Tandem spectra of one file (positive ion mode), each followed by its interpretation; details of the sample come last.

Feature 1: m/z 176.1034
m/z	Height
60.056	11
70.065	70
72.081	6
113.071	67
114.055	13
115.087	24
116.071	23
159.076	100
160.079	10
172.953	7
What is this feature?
C6H13N3O3, seen as [M+H]+. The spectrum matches Citrulline, NC(=O)NCCCC(N)C(=O)O (MSI level 2). Compound class: Carboxylic acids and derivatives. Retention time: 0.8 min.
Peak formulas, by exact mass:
m/z 159.076 C6H11N2O3+ (loss of NH3)
m/z 116.071 C5H10NO2+ (piece *CCCC(N)C(=O)O)
m/z 115.087 C5H11N2O+ (loss of CH3NO2)
m/z 114.055 C5H8NO2+ (loss of CH6N2O)
m/z 113.071 C5H9N2O+ (loss of CH5NO2)
m/z 70.065 C4H8N+

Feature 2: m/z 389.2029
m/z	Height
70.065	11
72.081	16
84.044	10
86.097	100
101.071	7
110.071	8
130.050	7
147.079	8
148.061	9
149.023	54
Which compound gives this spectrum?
C16H29N4O7+; most likely C16H28N4O7 as [M+H]+. No structure assigned. Retention time: 0.8 min.
Peak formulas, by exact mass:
m/z 149.023 C8H5O3+
m/z 148.061 C5H10NO4+
m/z 130.050 C5H8NO3+
m/z 110.071 C5H8N3+
m/z 101.071 C4H9N2O+
m/z 86.097 C5H12N+
m/z 84.044 C4H6NO+
m/z 72.081 C4H10N+
m/z 70.065 C4H8N+

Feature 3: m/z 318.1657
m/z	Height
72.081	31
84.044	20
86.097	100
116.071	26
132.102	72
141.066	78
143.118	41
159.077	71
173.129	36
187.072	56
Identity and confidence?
C13H24N3O6+; most likely C13H23N3O6 as [M+H]+. No structure assigned. Retention time: 1.0 min.
Peak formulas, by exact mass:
m/z 187.072 C7H11N2O4+
m/z 173.129 C8H17N2O2+
m/z 159.077 C6H11N2O3+
m/z 143.118 C7H15N2O+
m/z 141.066 C6H9N2O2+
m/z 132.102 C6H14NO2+
m/z 116.071 C5H10NO2+
m/z 86.097 C5H12N+
m/z 84.044 C4H6NO+
m/z 72.081 C4H10N+

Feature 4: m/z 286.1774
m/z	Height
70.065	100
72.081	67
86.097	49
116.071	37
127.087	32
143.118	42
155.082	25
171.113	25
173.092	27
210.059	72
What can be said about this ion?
C13H24N3O4+; most likely C13H23N3O4 as [M+H]+. No structure assigned. Retention time: 1.3 min.
Peak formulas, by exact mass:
m/z 173.092 C7H13N2O3+
m/z 171.113 C8H15N2O2+
m/z 155.082 C7H11N2O2+
m/z 143.118 C7H15N2O+
m/z 127.087 C6H11N2O+
m/z 116.071 C5H10NO2+
m/z 86.097 C5H12N+
m/z 72.081 C4H10N+
m/z 70.065 C4H8N+

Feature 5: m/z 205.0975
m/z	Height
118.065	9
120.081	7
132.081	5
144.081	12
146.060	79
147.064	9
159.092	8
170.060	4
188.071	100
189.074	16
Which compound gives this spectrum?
Level 2: Tryptophan | C11H12N2O2 | [M+H]+ | NC(Cc1c[nH]c2ccccc12)C(=O)O Alternative with the same formula: O=C(O)CNCc1c[nH]c2ccccc12. Retention time: 1.0 min.
Peak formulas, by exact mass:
m/z 188.071 C11H10NO2+ (loss of NH3)
m/z 170.060 C11H8NO+ (loss of H2O + NH3)
m/z 159.092 C10H11N2+ (loss of CH2O2)
m/z 146.060 C9H8NO+ (loss of C2H5NO)
m/z 144.081 C10H10N+ (loss of CH3NO2)
m/z 132.081 C9H10N+ (loss of C2H3NO2)
m/z 118.065 C8H8N+ (loss of C3H5NO2)

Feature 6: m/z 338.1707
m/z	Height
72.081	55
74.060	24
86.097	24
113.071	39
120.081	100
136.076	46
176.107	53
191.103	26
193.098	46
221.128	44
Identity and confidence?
C16H24N3O5+; most likely C16H23N3O5 as [M+H]+. No structure assigned. Retention time: 1.4 min.
Peak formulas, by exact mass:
m/z 221.128 C12H17N2O2+
m/z 193.098 C10H13N2O2+
m/z 191.103 C7H15N2O4+
m/z 176.107 C11H14NO+
m/z 136.076 C8H10NO+
m/z 120.081 C8H10N+
m/z 113.071 C5H9N2O+
m/z 86.097 C5H12N+
m/z 74.060 C3H8NO+
m/z 72.081 C4H10N+
Possible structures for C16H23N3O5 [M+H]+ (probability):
Val-Gly-Tyr, CC(C)C(N)C(=O)NCC(=O)NC(Cc1ccc(O)cc1)C(=O)O: 10%
other: 90%

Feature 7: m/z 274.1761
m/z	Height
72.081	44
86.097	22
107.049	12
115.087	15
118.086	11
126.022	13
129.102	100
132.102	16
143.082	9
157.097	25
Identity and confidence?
C12H24N3O4+; most likely C12H23N3O4 as [M+H]+. No structure assigned. Likely class: Carboxylic acids and derivatives. Retention time: 0.9 min.
Peak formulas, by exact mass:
m/z 157.097 C7H13N2O2+
m/z 143.082 C6H11N2O2+
m/z 132.102 C6H14NO2+
m/z 129.102 C6H13N2O+
m/z 118.086 C5H12NO2+
m/z 115.087 C5H11N2O+
m/z 107.049 C7H7O+
m/z 86.097 C5H12N+
m/z 72.081 C4H10N+

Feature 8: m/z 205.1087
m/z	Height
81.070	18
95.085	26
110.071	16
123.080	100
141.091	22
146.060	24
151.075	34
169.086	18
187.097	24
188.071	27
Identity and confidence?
Level 4: C10H13N4O+. Retention time: 1.6 min.
Peak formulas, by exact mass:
m/z 187.097 C10H11N4+ (loss of H2O)
m/z 146.060 C9H8NO+ (loss of CH5N3)
m/z 123.080 C8H11O+ (loss of C2H2N4)
m/z 110.071 C5H8N3+ (loss of C5H5NO)
m/z 95.085 C7H11+
m/z 81.070 C6H9+

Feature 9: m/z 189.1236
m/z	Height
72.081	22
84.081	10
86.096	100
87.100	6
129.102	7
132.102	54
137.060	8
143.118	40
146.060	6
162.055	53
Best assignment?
C8H17N2O3+; most likely C8H16N2O3 as [M+H]+. No structure assigned. Likely class: Carboxylic acids and derivatives. Retention time: 0.9 min.
Peak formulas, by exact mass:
m/z 143.118 C7H15N2O+ (loss of CH2O2)
m/z 132.102 C6H14NO2+ (loss of C2H3NO)
m/z 129.102 C6H13N2O+ (loss of C2H4O2)
m/z 86.096 C5H12N+
m/z 84.081 C5H10N+
m/z 72.081 C4H10N+
Possible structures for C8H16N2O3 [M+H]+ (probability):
Gly-Leu, CC(C)CC(NC(=O)CN)C(=O)O: 21%
Gly-Ile, CCC(C)C(NC(=O)CN)C(=O)O: 16%
other: 63%

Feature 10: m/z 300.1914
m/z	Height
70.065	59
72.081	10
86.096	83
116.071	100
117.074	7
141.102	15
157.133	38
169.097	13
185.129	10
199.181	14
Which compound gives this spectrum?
C14H26N3O4+; most likely C14H25N3O4 as [M+H]+. No structure assigned. Retention time: 1.6 min.
Peak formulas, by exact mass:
m/z 199.181 C11H23N2O+
m/z 185.129 C9H17N2O2+
m/z 169.097 C8H13N2O2+
m/z 157.133 C8H17N2O+
m/z 141.102 C7H13N2O+
m/z 116.071 C5H10NO2+
m/z 86.096 C5H12N+
m/z 72.081 C4H10N+
m/z 70.065 C4H8N+
Possible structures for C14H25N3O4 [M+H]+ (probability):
Ala-Ile-Pro, CCC(C)C(NC(=O)C(C)N)C(=O)N1CCCC1C(=O)O: 50%
Ala-Leu-Pro, CC(C)CC(NC(=O)C(C)N)C(=O)N1CCCC1C(=O)O: 4%
Leu-Ala-Pro, CC(C)CC(N)C(=O)NC(C)C(=O)N1CCCC1C(=O)O: 3%
other: 43%

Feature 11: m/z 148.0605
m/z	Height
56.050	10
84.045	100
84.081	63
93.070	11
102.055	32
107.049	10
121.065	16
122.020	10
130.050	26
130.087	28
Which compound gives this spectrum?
glutamic acid, NC(CCC(=O)O)C(=O)O; C5H9NO4, [M+H]+. No standard was run. Likely class: Carboxylic acids and derivatives. Retention time: 1.4 min.
Peak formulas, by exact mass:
m/z 130.050 C5H8NO3+ (loss of H2O)
m/z 102.055 C4H8NO2+ (loss of CH2O2)
m/z 84.045 C4H6NO+ (loss of CH2O2 + H2O)
m/z 56.050 C3H6N+ (loss of C2H4O4)
Possible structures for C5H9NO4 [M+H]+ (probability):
glutamic acid, NC(CCC(=O)O)C(=O)O: 94%
other: 6%

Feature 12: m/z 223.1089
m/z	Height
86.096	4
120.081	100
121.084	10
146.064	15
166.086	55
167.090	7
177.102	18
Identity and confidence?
[M+H]+, C11H14N2O3, NCC(=O)NC(Cc1ccccc1)C(=O)O, Glycyl-L-phenylalanine [level 2]. Retention time: 1.0 min.
Peak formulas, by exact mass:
m/z 177.102 C10H13N2O+ (loss of CH2O2)
m/z 166.086 C9H12NO2+ (piece *NC(Cc1ccccc1)C(=O)O)
m/z 120.081 C8H10N+ phenylalanine immonium
m/z 86.096 C5H12N+

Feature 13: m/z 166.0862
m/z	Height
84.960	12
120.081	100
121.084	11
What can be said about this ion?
Ion formula C9H12NO2+; adduct and structure open. May be an in-source fragment. Retention time: 1.1 min.
Peak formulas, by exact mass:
m/z 120.081 C8H10N+ (loss of CH2O2)

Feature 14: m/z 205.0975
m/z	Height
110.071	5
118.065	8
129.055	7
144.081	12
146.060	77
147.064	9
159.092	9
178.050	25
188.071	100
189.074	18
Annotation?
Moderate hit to Tryptophan, NC(Cc1c[nH]c2ccccc12)C(=O)O; C11H12N2O2 as [M+H]+. The formula is firmer than the structure. The isomer O=C(O)CNCc1c[nH]c2ccccc12 fits about as well. Retention time: 1.3 min.
Peak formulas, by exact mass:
m/z 188.071 C11H10NO2+ (loss of NH3)
m/z 159.092 C10H11N2+ (loss of CH2O2)
m/z 146.060 C9H8NO+ (loss of C2H5NO)
m/z 144.081 C10H10N+ (loss of CH3NO2)
m/z 118.065 C8H8N+ (loss of C3H5NO2)

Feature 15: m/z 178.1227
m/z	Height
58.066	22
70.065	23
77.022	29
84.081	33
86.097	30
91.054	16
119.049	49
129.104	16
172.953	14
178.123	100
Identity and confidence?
Ion formula C11H16NO+; adduct and structure open. Retention time: 1.2 min.
Peak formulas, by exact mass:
m/z 178.123 C11H16NO+ (precursor)
m/z 119.049 C8H7O+ (loss of C3H9N)
m/z 91.054 C7H7+ (loss of C4H9NO)
m/z 86.097 C5H12N+ (loss of C6H4O)
m/z 84.081 C5H10N+ (loss of C6H6O)
m/z 70.065 C4H8N+
m/z 58.066 C3H8N+
Possible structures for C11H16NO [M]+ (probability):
(2-formylphenyl)methyl-trimethylazanium, C[N+](C)(C)Cc1ccccc1C=O: 28%
(3-formylphenyl)methyl-trimethylazanium, C[N+](C)(C)Cc1cccc(C=O)c1: 22%
trimethyl(phenacyl)azanium, C[N+](C)(C)CC(=O)c1ccccc1: 10%
other: 40%

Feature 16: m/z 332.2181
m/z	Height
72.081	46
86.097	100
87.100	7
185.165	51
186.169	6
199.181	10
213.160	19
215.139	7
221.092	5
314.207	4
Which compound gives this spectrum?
C15H30N3O5+; most likely C15H29N3O5 as [M+H]+. No structure assigned. Retention time: 0.9 min.
Peak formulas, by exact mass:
m/z 314.207 C15H28N3O4+ (loss of H2O)
m/z 215.139 C10H19N2O3+
m/z 213.160 C11H21N2O2+
m/z 199.181 C11H23N2O+
m/z 185.165 C10H21N2O+
m/z 86.097 C5H12N+
m/z 72.081 C4H10N+
Possible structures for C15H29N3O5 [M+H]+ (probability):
Leu-Val-Thr, CC(C)CC(N)C(=O)NC(C(=O)NC(C(=O)O)C(C)O)C(C)C: 9%
Ile-Val-Thr, CCC(C)C(N)C(=O)NC(C(=O)NC(C(=O)O)C(C)O)C(C)C: 3%
other: 88%

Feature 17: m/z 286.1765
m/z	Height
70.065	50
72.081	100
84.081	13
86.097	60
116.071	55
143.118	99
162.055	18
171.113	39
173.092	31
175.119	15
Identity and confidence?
C13H24N3O4+; most likely C13H23N3O4 as [M+H]+. No structure assigned. Retention time: 0.9 min.
Peak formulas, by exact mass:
m/z 173.092 C7H13N2O3+
m/z 171.113 C8H15N2O2+
m/z 143.118 C7H15N2O+
m/z 116.071 C5H10NO2+
m/z 86.097 C5H12N+
m/z 84.081 C5H10N+
m/z 72.081 C4H10N+
m/z 70.065 C4H8N+

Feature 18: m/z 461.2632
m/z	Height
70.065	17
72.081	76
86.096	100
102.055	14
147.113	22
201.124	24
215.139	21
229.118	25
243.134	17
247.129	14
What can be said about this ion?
C20H37N4O8+; most likely C20H36N4O8 as [M+H]+. No structure assigned. Retention time: 1.7 min.
Peak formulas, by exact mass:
m/z 247.129 C10H19N2O5+
m/z 243.134 C11H19N2O4+
m/z 229.118 C10H17N2O4+
m/z 215.139 C10H19N2O3+
m/z 201.124 C9H17N2O3+
m/z 147.113 C6H15N2O2+
m/z 102.055 C4H8NO2+
m/z 86.096 C5H12N+
m/z 72.081 C4H10N+
m/z 70.065 C4H8N+

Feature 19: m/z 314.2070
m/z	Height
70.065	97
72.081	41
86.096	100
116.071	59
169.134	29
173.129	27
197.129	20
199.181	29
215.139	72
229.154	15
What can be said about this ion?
C15H28N3O4+; most likely C15H27N3O4 as [M+H]+. No structure assigned. Retention time: 1.3 min.
Peak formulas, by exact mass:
m/z 229.154 C11H21N2O3+ (loss of C4H7NO)
m/z 215.139 C10H19N2O3+ (loss of C5H9NO)
m/z 199.181 C11H23N2O+
m/z 197.129 C10H17N2O2+
m/z 173.129 C8H17N2O2+
m/z 169.134 C9H17N2O+
m/z 116.071 C5H10NO2+
m/z 86.096 C5H12N+
m/z 72.081 C4H10N+
m/z 70.065 C4H8N+

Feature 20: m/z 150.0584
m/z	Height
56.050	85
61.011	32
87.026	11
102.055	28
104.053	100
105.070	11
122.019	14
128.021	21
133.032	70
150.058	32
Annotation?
Formula C5H11NO2S, ion [M+H]+. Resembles Methionine (CSCCC(N)C(=O)O) but not peak for peak; possibly an isomer. Retention time: 0.9 min.
Peak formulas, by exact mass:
m/z 150.058 C5H12NO2S+ (precursor)
m/z 133.032 C5H9O2S+ (loss of NH3)
m/z 104.053 C4H10NS+ (loss of CH2O2)
m/z 102.055 C4H8NO2+ (loss of CH4S)
m/z 87.026 C4H7S+ (loss of CH5NO2)
m/z 61.011 C2H5S+ (loss of C3H7NO2)
m/z 56.050 C3H6N+ (loss of C2H6O2S)

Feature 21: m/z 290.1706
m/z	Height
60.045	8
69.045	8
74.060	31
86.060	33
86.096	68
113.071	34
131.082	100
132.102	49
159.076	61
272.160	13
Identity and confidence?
C12H24N3O5+; most likely C12H23N3O5 as [M+H]+. No structure assigned. Retention time: 0.8 min.
Peak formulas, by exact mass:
m/z 272.160 C12H22N3O4+ (loss of H2O)
m/z 159.076 C6H11N2O3+
m/z 132.102 C6H14NO2+
m/z 131.082 C5H11N2O2+
m/z 113.071 C5H9N2O+
m/z 86.096 C5H12N+
m/z 86.060 C4H8NO+
m/z 74.060 C3H8NO+
m/z 69.045 C3H5N2+
m/z 60.045 C2H6NO+
Possible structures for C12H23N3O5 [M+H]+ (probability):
Gly-Thr-Leu, CC(C)CC(NC(=O)C(NC(=O)CN)C(C)O)C(=O)O: 12%
Ser-Ala-Leu, CC(C)CC(NC(=O)C(C)NC(=O)C(N)CO)C(=O)O: 3%
other: 85%

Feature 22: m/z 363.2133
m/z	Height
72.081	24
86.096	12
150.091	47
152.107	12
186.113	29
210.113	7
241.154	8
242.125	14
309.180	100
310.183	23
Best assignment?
C16H31N2O7+; most likely C16H30N2O7 as [M+H]+. No structure assigned. Likely class: Carboxylic acids and derivatives. Retention time: 1.5 min.
Peak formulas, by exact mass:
m/z 309.180 C16H25N2O4+ (loss of 3 H2O)
m/z 242.125 C8H20NO7+
m/z 241.154 C12H21N2O3+
m/z 186.113 C9H16NO3+
m/z 152.107 C9H14NO+
m/z 150.091 C9H12NO+
m/z 86.096 C5H12N+
m/z 72.081 C4H10N+

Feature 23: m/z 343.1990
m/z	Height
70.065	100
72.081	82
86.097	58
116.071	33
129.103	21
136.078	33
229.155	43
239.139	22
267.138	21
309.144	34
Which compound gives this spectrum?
C15H27N4O5+; most likely C15H26N4O5 as [M+H]+. No structure assigned. Retention time: 1.1 min.
Peak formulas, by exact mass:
m/z 239.139 C12H19N2O3+
m/z 229.155 C11H21N2O3+
m/z 129.103 C6H13N2O+
m/z 116.071 C5H10NO2+
m/z 86.097 C5H12N+
m/z 72.081 C4H10N+
m/z 70.065 C4H8N+

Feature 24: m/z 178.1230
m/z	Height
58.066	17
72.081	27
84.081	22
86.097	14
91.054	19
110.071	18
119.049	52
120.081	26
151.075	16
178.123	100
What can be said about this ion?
Ion formula C11H16NO+; adduct and structure open. Retention time: 1.6 min.
Peak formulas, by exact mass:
m/z 178.123 C11H16NO+ (precursor)
m/z 120.081 C8H10N+ (loss of C3H6O)
m/z 119.049 C8H7O+ (loss of C3H9N)
m/z 91.054 C7H7+ (loss of C4H9NO)
m/z 86.097 C5H12N+ (loss of C6H4O)
m/z 84.081 C5H10N+ (loss of C6H6O)
m/z 72.081 C4H10N+
m/z 58.066 C3H8N+
Possible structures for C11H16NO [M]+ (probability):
trimethyl(phenacyl)azanium, C[N+](C)(C)CC(=O)c1ccccc1: 39%
other: 61%

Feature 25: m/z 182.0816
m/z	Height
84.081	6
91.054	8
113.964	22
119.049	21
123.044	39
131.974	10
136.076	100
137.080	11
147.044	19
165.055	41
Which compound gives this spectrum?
Tentative: Tyrosine (C9H11NO3, [M+H]+), NC(Cc1ccc(O)cc1)C(=O)O, or a close isomer. Retention time: 0.9 min.
Peak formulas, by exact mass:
m/z 165.055 C9H9O3+ (loss of NH3)
m/z 147.044 C9H7O2+ (loss of H2O + NH3)
m/z 136.076 C8H10NO+ (loss of CH2O2)
m/z 123.044 C7H7O2+ (loss of C2H5NO)
m/z 119.049 C8H7O+ (loss of CH5NO2)
m/z 91.054 C7H7+ (loss of C2H5NO3)

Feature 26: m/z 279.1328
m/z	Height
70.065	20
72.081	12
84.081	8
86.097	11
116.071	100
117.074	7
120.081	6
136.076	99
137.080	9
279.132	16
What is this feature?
[M+H]+, C14H18N2O4, NC(Cc1ccc(O)cc1)C(=O)N1CCCC1C(=O)O, tyrosyl-proline [level 2]. Retention time: 0.8 min.
Peak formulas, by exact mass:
m/z 279.132 C14H19N2O4+ (precursor)
m/z 136.076 C8H10NO+ tyrosine immonium
m/z 120.081 C8H10N+ phenylalanine immonium
m/z 116.071 C5H10NO2+ (piece *N1CCCC1C(=O)O)
m/z 86.097 C5H12N+
m/z 84.081 C5H10N+
m/z 72.081 C4H10N+
m/z 70.065 C4H8N+ pyrrolinium (proline/pyrrolidine immonium)

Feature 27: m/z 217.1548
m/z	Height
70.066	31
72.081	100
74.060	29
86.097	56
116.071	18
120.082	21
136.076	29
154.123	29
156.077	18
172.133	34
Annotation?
C10H21N2O3+; most likely C10H20N2O3 as [M+H]+. No structure assigned. Likely class: Carboxylic acids and derivatives. Retention time: 1.4 min.
Peak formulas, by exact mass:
m/z 172.133 C9H18NO2+ (loss of CH3NO)
m/z 154.123 C9H16NO+ (loss of CH5NO2)
m/z 136.076 C8H10NO+ (loss of C2H11NO2)
m/z 116.071 C5H10NO2+
m/z 86.097 C5H12N+
m/z 74.060 C3H8NO+
m/z 72.081 C4H10N+
m/z 70.066 C4H8N+

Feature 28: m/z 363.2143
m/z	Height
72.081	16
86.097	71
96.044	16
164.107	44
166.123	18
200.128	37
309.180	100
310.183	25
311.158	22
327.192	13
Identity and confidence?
C16H31N2O7+; most likely C16H30N2O7 as [M+H]+. No structure assigned. Retention time: 0.9 min.
Peak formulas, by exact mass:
m/z 327.192 C16H27N2O5+ (loss of 2 H2O)
m/z 311.158 C15H23N2O5+ (loss of CH8O2)
m/z 309.180 C16H25N2O4+ (loss of 3 H2O)
m/z 200.128 C10H18NO3+
m/z 166.123 C10H16NO+
m/z 164.107 C10H14NO+
m/z 96.044 C5H6NO+
m/z 86.097 C5H12N+
m/z 72.081 C4H10N+

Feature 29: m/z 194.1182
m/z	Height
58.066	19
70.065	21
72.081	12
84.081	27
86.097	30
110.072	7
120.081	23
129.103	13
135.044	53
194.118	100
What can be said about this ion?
Ion formula C11H16NO2+; adduct and structure open. Retention time: 1.2 min.
Peak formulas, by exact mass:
m/z 194.118 C11H16NO2+ (precursor)
m/z 135.044 C8H7O2+ (loss of C3H9N)
m/z 120.081 C8H10N+ (loss of C3H6O2)
m/z 86.097 C5H12N+
m/z 84.081 C5H10N+
m/z 72.081 C4H10N+
m/z 70.065 C4H8N+
m/z 58.066 C3H8N+

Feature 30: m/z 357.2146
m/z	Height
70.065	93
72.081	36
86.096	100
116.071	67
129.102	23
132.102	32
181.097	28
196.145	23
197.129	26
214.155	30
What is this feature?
C16H29N4O5+; most likely C16H28N4O5 as [M+H]+. No structure assigned. Likely class: Carboxylic acids and derivatives. Retention time: 1.4 min.
Peak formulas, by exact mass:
m/z 214.155 C10H20N3O2+
m/z 197.129 C10H17N2O2+
m/z 196.145 C10H18N3O+
m/z 181.097 C9H13N2O2+
m/z 132.102 C6H14NO2+
m/z 129.102 C6H13N2O+
m/z 116.071 C5H10NO2+
m/z 86.096 C5H12N+
m/z 72.081 C4H10N+
m/z 70.065 C4H8N+
Possible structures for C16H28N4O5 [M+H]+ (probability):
Gln-Leu-Pro, CC(C)CC(NC(=O)C(N)CCC(N)=O)C(=O)N1CCCC1C(=O)O: 12%
Gln-Ile-Pro, CCC(C)C(NC(=O)C(N)CCC(N)=O)C(=O)N1CCCC1C(=O)O: 8%
other: 80%

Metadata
Sample origin: Mus musculus
Instrument: Q-Exactive
Preparation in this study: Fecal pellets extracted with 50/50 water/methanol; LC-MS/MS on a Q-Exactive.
This injection: material: feces; time: collection 15; cage: 2; extract: 50/50 water/methanol; medium: high-fat diet; genotype: LDLR knockout; dose: 8 weeks; latitude and longitude as deposited: 32.84 N, 117.26 W; setting: In chamber; treatment: intermittent hypoxia (IHH)
Study: Mouse Fecal Metabolites
Keywords: Mouse, Fecal, Feces
